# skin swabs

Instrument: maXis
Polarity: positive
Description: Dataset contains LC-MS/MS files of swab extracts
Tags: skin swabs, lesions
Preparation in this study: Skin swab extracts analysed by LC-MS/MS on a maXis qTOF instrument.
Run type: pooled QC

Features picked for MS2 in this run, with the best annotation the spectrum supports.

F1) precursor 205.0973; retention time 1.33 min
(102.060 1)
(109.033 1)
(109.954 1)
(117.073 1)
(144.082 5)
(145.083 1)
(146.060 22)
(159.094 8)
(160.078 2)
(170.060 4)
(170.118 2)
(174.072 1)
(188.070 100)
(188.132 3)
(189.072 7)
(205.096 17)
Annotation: Putatively Tryptophan (C11H12N2O2, [M+H]+): C(N)(Cc1c[nH]c2ccccc12)C(=O)O The isomer O=C(O)CNCc1c[nH]c2ccccc12 fits about as well.

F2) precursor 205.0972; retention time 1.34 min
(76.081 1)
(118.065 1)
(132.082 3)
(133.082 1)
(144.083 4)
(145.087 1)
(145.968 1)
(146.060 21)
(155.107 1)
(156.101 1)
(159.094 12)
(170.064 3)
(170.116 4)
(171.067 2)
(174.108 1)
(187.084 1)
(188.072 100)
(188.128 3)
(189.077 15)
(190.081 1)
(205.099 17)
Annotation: [M+H]+ of Tryptophan (C11H12N2O2); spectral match. NC(Cc1c[nH]c2ccccc12)C(=O)O The spectrum does not separate it from O=C(O)CNCc1c[nH]c2ccccc12.

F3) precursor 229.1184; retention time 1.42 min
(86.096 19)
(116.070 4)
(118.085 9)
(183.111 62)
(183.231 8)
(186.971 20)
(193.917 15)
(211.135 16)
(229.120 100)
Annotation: Likely formula C10H16N2O4 ([M+H]+, ion C10H17N2O4+). Likely class: Carboxylic acids and derivatives.
Chance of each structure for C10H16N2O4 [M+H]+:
- Pyroglutamylvaline, CC(C)C(NC(=O)C1CCC(=O)N1)C(=O)O 0.49
- other 0.51

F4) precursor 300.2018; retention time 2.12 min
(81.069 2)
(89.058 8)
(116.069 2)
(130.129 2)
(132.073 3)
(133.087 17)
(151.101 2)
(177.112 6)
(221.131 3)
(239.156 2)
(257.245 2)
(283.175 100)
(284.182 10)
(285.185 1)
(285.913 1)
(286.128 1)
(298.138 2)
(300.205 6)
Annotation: Best structure, with high confidence: Hexaethylene glycol, OCCOCCOCCOCCOCCOCCO (C12H26O7, [M+NH4]+).
Chance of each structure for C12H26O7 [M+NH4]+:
- Hexaethylene glycol, OCCOCCOCCOCCOCCOCCO 0.95
- other 0.05

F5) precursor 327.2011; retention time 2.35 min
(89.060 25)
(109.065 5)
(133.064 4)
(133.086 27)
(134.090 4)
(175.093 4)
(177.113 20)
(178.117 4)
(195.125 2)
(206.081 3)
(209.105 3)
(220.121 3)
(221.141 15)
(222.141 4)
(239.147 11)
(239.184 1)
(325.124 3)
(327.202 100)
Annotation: Best structure, with high confidence: heptaethylene glycol, OCCOCCOCCOCCOCCOCCOCCO (C14H30O8, [M+H]+).
Chance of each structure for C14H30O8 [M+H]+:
- heptaethylene glycol, OCCOCCOCCOCCOCCOCCOCCO 0.92
- other 0.08

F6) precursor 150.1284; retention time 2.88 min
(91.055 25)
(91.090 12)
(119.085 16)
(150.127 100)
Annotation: Composition C10H16N+; not identified further.

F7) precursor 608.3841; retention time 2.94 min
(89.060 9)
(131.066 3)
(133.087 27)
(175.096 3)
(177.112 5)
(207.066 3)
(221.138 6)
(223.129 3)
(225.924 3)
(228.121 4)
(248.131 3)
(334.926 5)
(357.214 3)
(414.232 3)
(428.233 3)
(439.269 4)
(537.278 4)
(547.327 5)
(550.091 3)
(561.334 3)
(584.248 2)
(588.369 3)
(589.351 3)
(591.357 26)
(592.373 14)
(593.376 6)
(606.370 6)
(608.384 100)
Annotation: Best structure, with high confidence: HO-PEG13-OH, OCCOCCOCCOCCOCCOCCOCCOCCOCCOCCOCCOCCOCCO (C26H54O14, [M+NH4]+).
Chance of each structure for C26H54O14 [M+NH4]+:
- HO-PEG13-OH, OCCOCCOCCOCCOCCOCCOCCOCCOCCOCCOCCOCCOCCO 1.00
- other 0.00

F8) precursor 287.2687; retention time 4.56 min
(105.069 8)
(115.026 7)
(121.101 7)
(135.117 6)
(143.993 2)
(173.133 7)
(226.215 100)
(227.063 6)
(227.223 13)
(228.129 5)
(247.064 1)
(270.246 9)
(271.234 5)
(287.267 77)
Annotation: Likely formula C16H34N2O2 ([M+H]+, ion C16H35N2O2+).
Chance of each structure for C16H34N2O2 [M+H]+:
- N-[2-(2-hydroxyethylamino)ethyl]dodecanamide, CCCCCCCCCCCC(=O)NCCNCCO 0.47
- N-(2-aminoethyl)-N-(2-hydroxyethyl)dodecanamide, CCCCCCCCCCCC(=O)N(CCN)CCO 0.05
- other 0.48
